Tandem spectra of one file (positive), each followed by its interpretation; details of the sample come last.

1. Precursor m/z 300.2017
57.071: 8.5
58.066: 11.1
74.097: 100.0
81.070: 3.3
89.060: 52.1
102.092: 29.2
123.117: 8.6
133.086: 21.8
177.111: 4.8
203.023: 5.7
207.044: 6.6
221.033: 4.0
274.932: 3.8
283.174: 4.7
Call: Ion formula C12H30NO7+; adduct and structure open. Likely class: Organooxygen compounds. Confidence 1.00. Eluted at 75 s.
Fragment ions: 57.071 C4H9+; 89.060 C4H9O2+; 123.117 C9H15+; 133.086 C6H13O3+

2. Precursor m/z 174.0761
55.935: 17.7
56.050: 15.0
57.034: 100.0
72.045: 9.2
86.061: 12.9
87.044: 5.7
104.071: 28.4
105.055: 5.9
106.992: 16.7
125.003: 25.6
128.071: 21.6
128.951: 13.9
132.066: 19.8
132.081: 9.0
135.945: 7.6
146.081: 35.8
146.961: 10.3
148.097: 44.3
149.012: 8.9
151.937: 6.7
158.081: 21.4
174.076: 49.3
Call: Ion formula C7H12NO4+; adduct and structure open. Confidence 0.98. Eluted at 77 s.
Fragment ions: 56.050 C3H6N+; 57.034 C3H5O+; 72.045 C3H6NO+; 86.061 C4H8NO+ (C3H4O3 lost); 87.044 C4H7O2+ (C3H5NO2 lost); 104.071 C4H10NO2+ (C3H2O2 lost); 105.055 C4H9O3+ (C3H3NO lost); 128.071 C6H10NO2+ (CH2O2 lost); 132.066 C5H10NO3+ (C2H2O lost); 146.081 C6H12NO3+ (CO lost); 174.076 precursor

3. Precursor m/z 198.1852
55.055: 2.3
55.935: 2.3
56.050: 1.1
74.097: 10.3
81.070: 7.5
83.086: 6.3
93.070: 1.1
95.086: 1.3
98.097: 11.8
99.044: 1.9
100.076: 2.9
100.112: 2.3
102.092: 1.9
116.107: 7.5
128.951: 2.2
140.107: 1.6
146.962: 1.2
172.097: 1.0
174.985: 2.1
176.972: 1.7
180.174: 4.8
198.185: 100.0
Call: C12H24NO+; most likely C12H23NO as [M+H]+. No structure assigned. Confidence 0.97. Eluted at 78 s.
Fragment ions: 55.055 C4H7+; 56.050 C3H6N+; 74.097 C4H12N+; 81.070 C6H9+; 83.086 C6H11+; 93.070 C7H9+; 95.086 C7H11+; 98.097 C6H12N+; 100.076 C5H10NO+ (C7H14 lost); 100.112 C6H14N+ (C6H10O lost); 102.092 C5H12NO+ (C7H12 lost); 116.107 C6H14NO+ (C6H10 lost); 140.107 C8H14NO+ (C4H10 lost); 180.174 C12H22N+ (H2O lost); 198.185 precursor
Ranked candidates for C12H23NO [M+H]+: 2-(cyclohexylamino)cyclohexan-1-ol, OC1CCCCC1NC1CCCCC1: 0.10; other: 0.90

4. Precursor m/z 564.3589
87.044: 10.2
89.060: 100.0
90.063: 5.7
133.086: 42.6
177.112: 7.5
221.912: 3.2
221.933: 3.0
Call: dodecaethylene glycol, OCCOCCOCCOCCOCCOCCOCCOCCOCCOCCOCCOCCO or a close isomer (C24H50O13, [M+NH4]+). Likely class: Organooxygen compounds. Confidence 0.94. Eluted at 80 s.
Fragment ions: 87.044 C4H7O2+; 89.060 C4H9O2+; 133.086 C6H13O3+
Ranked candidates for C24H50O13 [M+NH4]+: dodecaethylene glycol, OCCOCCOCCOCCOCCOCCOCCOCCOCCOCCOCCOCCO: 0.48; other: 0.52

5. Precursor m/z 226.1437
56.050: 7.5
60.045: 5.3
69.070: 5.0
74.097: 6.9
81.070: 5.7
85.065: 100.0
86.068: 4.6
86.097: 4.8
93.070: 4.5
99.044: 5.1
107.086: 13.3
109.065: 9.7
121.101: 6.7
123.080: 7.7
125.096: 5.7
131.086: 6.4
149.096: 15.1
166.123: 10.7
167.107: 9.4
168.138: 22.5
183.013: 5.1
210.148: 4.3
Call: Ion formula probably C12H20NO3+. Confidence 0.90. Eluted at 83 s.
Fragment ions: 56.050 C3H6N+; 60.045 C2H6NO+; 69.070 C5H9+; 74.097 C4H12N+; 81.070 C6H9+; 85.065 C5H9O+; 86.097 C5H12N+; 93.070 C7H9+; 99.044 C5H7O2+; 107.086 C8H11+; 109.065 C7H9O+; 121.101 C9H13+; 123.080 C8H11O+; 125.096 C8H13O+; 131.086 C10H11+ (C2H9NO3 lost); 149.096 C10H13O+ (C2H7NO2 lost); 166.123 C10H16NO+ (C2H4O2 lost); 167.107 C10H15O2+ (C2H5NO lost); 168.138 C10H18NO+ (C2H2O2 lost)

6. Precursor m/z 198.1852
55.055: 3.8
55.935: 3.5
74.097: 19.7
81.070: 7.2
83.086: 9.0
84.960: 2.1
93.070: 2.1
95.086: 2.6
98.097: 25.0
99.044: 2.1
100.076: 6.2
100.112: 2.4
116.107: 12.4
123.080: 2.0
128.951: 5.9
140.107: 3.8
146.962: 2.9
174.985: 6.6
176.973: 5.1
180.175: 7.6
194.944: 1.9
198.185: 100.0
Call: C12H24NO+; most likely C12H23NO as [M+H]+. No structure assigned. Confidence 0.98. Eluted at 84 s.
Fragment ions: 55.055 C4H7+; 74.097 C4H12N+; 81.070 C6H9+; 83.086 C6H11+; 93.070 C7H9+; 95.086 C7H11+; 98.097 C6H12N+; 100.076 C5H10NO+ (C7H14 lost); 100.112 C6H14N+ (C6H10O lost); 116.107 C6H14NO+ (C6H10 lost); 140.107 C8H14NO+ (C4H10 lost); 180.175 C12H22N+ (H2O lost); 198.185 precursor
Ranked candidates for C12H23NO [M+H]+: 2-(cyclohexylamino)cyclohexan-1-ol, OC1CCCCC1NC1CCCCC1: 0.10; other: 0.90

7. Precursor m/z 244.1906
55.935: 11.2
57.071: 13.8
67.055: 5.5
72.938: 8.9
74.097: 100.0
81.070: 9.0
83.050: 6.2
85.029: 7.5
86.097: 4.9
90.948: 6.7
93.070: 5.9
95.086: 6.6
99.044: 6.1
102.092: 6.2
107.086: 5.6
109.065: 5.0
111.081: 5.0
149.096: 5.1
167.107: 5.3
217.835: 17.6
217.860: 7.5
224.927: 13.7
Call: Ion formula C13H26NO3+; adduct and structure open. Confidence 0.95. Eluted at 84 s.
Fragment ions: 57.071 C4H9+; 67.055 C5H7+; 74.097 C4H12N+; 81.070 C6H9+; 83.050 C5H7O+; 85.029 C4H5O2+; 86.097 C5H12N+; 93.070 C7H9+; 95.086 C7H11+; 99.044 C5H7O2+; 102.092 C5H12NO+; 107.086 C8H11+; 109.065 C7H9O+; 111.081 C7H11O+; 149.096 C10H13O+ (C3H13NO2 lost); 167.107 C10H15O2+ (C3H11NO lost)

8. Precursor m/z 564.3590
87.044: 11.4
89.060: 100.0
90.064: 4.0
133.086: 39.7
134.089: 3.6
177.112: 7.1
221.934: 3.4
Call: Level 3: C24H50O13 | [M+NH4]+ | dodecaethylene glycol or isomer | C(CO)OCCOCCOCCOCCOCCOCCOCCOCCOCCOCCOCCO. Belongs to Organic oxygen compounds / Organooxygen compounds. Eluted at 85 s.
Fragment ions: 87.044 C4H7O2+; 89.060 C4H9O2+; 133.086 C6H13O3+; 177.112 C8H17O4+

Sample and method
Source given for the study: environmental samples
MS platform: Q Exactive HF
Preparation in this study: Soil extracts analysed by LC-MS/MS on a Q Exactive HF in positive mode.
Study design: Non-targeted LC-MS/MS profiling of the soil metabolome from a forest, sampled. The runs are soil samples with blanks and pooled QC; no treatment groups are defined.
Material: forest soil
Setting: forest
Method: positive mode LC-MS/MS, Q Exactive HF
Project: Tuebingen Forest Soil Meta-Metabolome
Accession: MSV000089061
